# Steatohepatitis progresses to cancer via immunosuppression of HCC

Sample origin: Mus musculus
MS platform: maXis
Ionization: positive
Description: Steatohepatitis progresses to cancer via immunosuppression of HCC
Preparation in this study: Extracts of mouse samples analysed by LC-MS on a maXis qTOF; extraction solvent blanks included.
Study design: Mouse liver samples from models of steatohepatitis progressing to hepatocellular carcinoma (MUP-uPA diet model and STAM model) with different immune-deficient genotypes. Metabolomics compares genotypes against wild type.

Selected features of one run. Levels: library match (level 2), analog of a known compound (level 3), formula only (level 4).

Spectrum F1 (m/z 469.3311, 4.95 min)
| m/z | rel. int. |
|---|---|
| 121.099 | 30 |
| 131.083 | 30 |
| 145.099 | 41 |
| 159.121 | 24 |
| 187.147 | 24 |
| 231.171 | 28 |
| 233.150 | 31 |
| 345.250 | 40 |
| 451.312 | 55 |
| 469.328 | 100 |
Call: Ion formula C30H45O4+; adduct and structure open. Confidence 0.93.
Peak formulas, by exact mass: 121.099 C9H13+; 131.083 C10H11+; 145.099 C11H13+; 187.147 C14H19+; 231.171 C16H23O+; 233.150 C15H21O2+; 451.312 C30H43O3+; 469.328 C30H45O4+ (precursor)

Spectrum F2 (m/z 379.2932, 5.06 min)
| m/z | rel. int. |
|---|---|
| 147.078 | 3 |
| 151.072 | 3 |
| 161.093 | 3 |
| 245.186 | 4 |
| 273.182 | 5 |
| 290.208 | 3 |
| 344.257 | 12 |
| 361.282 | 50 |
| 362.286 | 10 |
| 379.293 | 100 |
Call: Likely formula C22H38N2O3 ([M+H]+, ion C22H39N2O3+). Confidence 0.79.
Peak formulas, by exact mass: 147.078 C10H11O+; 161.093 C11H13O+; 290.208 C18H28NO2+; 344.257 C22H34NO2+; 361.282 C22H37N2O2+; 379.293 C22H39N2O3+ (precursor)

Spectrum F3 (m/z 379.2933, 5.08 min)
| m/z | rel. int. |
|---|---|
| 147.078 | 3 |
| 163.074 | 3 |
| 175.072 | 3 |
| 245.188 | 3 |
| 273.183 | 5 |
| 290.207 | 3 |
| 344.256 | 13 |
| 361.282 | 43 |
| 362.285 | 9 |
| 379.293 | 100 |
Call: Likely formula C22H38N2O3 ([M+H]+, ion C22H39N2O3+). Confidence 0.80.
Peak formulas, by exact mass: 147.078 C10H11O+; 163.074 C10H11O2+; 245.188 C17H25O+; 290.207 C18H28NO2+; 344.256 C22H34NO2+; 361.282 C22H37N2O2+; 379.293 C22H39N2O3+ (precursor)

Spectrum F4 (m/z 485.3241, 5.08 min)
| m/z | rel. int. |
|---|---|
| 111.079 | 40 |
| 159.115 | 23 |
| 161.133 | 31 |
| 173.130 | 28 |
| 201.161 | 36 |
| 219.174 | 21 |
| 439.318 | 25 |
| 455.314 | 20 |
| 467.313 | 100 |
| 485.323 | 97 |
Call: Ion formula C30H45O5+; adduct and structure open. Confidence 1.00.
Peak formulas, by exact mass: 111.079 C7H11O+; 159.115 C12H15+; 161.133 C12H17+; 173.130 C13H17+; 201.161 C15H21+; 219.174 C15H23O+; 439.318 C29H43O3+; 455.314 C29H43O4+; 467.313 C30H43O4+; 485.323 C30H45O5+ (precursor)

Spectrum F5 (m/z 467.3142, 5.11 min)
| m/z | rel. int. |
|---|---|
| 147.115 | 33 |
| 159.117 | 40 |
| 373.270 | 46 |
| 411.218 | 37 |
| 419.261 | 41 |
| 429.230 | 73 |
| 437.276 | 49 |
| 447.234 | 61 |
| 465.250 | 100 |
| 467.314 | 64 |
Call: Unknown.

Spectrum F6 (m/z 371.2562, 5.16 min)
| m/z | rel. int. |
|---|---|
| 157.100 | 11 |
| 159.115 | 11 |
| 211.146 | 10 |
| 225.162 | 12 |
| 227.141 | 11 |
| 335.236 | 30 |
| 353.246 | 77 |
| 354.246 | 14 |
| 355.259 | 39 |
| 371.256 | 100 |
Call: Ion formula C24H35O3+; adduct and structure open. Possibly formed in the source. Confidence 1.00.
Peak formulas, by exact mass: 157.100 C12H13+; 159.115 C12H15+; 211.146 C16H19+; 225.162 C17H21+; 227.141 C16H19O+; 335.236 C24H31O+; 353.246 C24H33O2+; 371.256 C24H35O3+ (precursor)

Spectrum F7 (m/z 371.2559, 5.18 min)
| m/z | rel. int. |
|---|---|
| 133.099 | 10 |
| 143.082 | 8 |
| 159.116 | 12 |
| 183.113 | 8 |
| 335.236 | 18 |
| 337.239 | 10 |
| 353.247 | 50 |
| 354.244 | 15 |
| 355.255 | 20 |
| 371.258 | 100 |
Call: Ion formula C24H35O3+; adduct and structure open. Possibly formed in the source. Confidence 0.98.
Peak formulas, by exact mass: 133.099 C10H13+; 159.116 C12H15+; 183.113 C14H15+; 335.236 C24H31O+; 353.247 C24H33O2+; 371.258 C24H35O3+ (precursor)

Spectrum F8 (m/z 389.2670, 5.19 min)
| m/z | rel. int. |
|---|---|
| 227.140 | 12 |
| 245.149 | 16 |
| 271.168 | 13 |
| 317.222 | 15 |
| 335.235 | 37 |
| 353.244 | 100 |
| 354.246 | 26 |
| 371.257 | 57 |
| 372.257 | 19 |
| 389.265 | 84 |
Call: Ion formula C24H37O4+; adduct and structure open. Likely class: Steroids and steroid derivatives. Confidence 1.00.
Peak formulas, by exact mass: 227.140 C16H19O+; 271.168 C18H23O2+; 317.222 C24H29+; 335.235 C24H31O+; 353.244 C24H33O2+; 371.257 C24H35O3+; 389.265 C24H37O4+ (precursor)

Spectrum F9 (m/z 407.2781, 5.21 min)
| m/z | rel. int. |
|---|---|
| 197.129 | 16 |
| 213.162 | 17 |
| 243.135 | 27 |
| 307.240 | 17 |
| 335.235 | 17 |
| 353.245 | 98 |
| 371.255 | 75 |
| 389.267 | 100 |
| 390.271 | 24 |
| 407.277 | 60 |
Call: Tentative: 3-alpha-7-beta-12-keto (C24H38O5, [M+H]+), CC(CCC(=O)O)C1CCC2C3C(O)CC4CC(O)CCC4(C)C3CC(=O)C12C, or a close isomer. Class: Steroids and steroid derivatives.
Peak formulas, by exact mass: 197.129 C15H17+; 213.162 C16H21+; 307.240 C23H31+; 335.235 C24H31O+; 389.267 C24H37O4+

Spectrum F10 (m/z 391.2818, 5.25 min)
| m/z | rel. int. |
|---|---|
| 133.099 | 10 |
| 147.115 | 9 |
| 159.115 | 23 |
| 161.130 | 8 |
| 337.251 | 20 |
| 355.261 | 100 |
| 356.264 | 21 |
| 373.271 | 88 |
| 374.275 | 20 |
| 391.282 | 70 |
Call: Ion formula C24H39O4+; adduct and structure open. Likely class: Steroids and steroid derivatives. Confidence 1.00.
Peak formulas, by exact mass: 133.099 C10H13+; 147.115 C11H15+; 159.115 C12H15+; 161.130 C12H17+; 337.251 C24H33O+; 355.261 C24H35O2+; 373.271 C24H37O3+; 391.282 C24H39O4+ (precursor)

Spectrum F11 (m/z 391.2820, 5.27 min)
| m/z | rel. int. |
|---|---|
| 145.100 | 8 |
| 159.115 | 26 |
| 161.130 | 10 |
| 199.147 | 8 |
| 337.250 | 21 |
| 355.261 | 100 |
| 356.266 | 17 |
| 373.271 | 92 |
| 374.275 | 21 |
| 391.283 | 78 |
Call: Ion formula C24H39O4+; adduct and structure open. Likely class: Steroids and steroid derivatives. Confidence 1.00.
Peak formulas, by exact mass: 145.100 C11H13+; 159.115 C12H15+; 161.130 C12H17+; 199.147 C15H19+; 337.250 C24H33O+; 355.261 C24H35O2+; 373.271 C24H37O3+; 391.283 C24H39O4+ (precursor)

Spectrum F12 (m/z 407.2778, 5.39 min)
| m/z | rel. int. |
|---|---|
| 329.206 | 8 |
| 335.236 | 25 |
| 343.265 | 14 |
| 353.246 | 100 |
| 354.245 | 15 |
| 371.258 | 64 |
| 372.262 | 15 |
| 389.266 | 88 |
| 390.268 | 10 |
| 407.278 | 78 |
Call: Ion formula C24H39O5+; adduct and structure open. Likely class: Steroids and steroid derivatives. Confidence 1.00.
Peak formulas, by exact mass: 329.206 C21H29O3+; 335.236 C24H31O+; 353.246 C24H33O2+; 371.258 C24H35O3+; 389.266 C24H37O4+; 407.278 C24H39O5+ (precursor)

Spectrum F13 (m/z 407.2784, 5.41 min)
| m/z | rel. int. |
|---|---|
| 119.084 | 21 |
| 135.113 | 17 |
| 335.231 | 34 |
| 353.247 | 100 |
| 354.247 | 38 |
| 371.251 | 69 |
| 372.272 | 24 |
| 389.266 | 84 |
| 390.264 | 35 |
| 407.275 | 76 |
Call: Ion formula C24H39O5+; adduct and structure open. Confidence 0.97.
Peak formulas, by exact mass: 119.084 C9H11+; 335.231 C24H31O+; 353.247 C24H33O2+; 371.251 C24H35O3+; 389.266 C24H37O4+; 407.275 C24H39O5+ (precursor)

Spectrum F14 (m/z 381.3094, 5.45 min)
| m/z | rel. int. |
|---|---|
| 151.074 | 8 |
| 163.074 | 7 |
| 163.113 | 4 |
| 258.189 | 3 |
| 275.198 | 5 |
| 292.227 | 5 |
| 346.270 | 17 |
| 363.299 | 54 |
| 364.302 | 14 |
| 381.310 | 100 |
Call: Best ion formula, uncertain: C22H41N2O3+. Confidence 0.82.
Peak formulas, by exact mass: 151.074 C9H11O2+; 163.074 C10H11O2+; 292.227 C18H30NO2+; 346.270 C22H36NO2+; 363.299 C22H39N2O2+; 381.310 C22H41N2O3+ (precursor)

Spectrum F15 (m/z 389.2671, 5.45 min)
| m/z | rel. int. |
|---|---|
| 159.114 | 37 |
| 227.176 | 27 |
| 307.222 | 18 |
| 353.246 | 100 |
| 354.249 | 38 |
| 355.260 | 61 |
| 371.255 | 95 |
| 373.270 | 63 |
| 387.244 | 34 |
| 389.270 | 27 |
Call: Ion formula C24H37O4+; adduct and structure open. Likely class: Steroids and steroid derivatives. Confidence 0.97.
Peak formulas, by exact mass: 159.114 C12H15+; 227.176 C17H23+; 307.222 C19H31O3+; 353.246 C24H33O2+; 371.255 C24H35O3+

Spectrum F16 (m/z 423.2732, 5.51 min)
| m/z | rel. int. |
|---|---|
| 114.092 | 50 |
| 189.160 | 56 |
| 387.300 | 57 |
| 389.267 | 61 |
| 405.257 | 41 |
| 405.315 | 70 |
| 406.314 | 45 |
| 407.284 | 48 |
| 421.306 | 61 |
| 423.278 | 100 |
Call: Not annotated.

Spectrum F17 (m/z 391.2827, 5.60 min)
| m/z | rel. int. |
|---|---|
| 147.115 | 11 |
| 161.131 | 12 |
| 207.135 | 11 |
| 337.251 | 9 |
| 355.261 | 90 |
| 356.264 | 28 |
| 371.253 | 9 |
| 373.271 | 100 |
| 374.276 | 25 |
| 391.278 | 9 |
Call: Ion formula C24H39O4+; adduct and structure open. Likely class: Steroids and steroid derivatives. Confidence 1.00.
Peak formulas, by exact mass: 147.115 C11H15+; 161.131 C12H17+; 207.135 C13H19O2+; 337.251 C24H33O+; 355.261 C24H35O2+; 373.271 C24H37O3+

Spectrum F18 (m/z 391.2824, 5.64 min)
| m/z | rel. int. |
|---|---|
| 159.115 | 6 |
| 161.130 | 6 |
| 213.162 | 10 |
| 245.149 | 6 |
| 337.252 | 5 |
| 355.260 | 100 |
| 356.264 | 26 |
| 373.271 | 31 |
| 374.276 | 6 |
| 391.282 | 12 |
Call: Ion formula C24H39O4+; adduct and structure open. Likely class: Steroids and steroid derivatives. Confidence 1.00.
Peak formulas, by exact mass: 159.115 C12H15+; 161.130 C12H17+; 213.162 C16H21+; 337.252 C24H33O+; 355.260 C24H35O2+; 373.271 C24H37O3+; 391.282 C24H39O4+ (precursor)

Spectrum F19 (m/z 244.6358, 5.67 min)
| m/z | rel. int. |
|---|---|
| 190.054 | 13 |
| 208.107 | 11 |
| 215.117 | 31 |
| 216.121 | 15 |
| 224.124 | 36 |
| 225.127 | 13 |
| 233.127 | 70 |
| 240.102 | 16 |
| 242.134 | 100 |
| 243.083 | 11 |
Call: Unassigned.

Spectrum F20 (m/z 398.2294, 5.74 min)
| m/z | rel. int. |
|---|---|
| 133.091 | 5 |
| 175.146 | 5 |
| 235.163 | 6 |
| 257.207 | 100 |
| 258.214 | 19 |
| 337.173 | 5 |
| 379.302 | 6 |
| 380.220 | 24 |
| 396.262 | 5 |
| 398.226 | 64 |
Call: Fragments are those of a lysophosphatidylethanolamine. Mass fits LPE 12:0, C17H36NO7P, as [M+H]+. The spectrum gives chain length, not branching or attachment site.
Peak formulas, by exact mass: 175.146 C13H19+; 257.207 C15H29O3+; 337.173 C15H30O6P+; 398.226 C17H37NO7P+ (precursor)
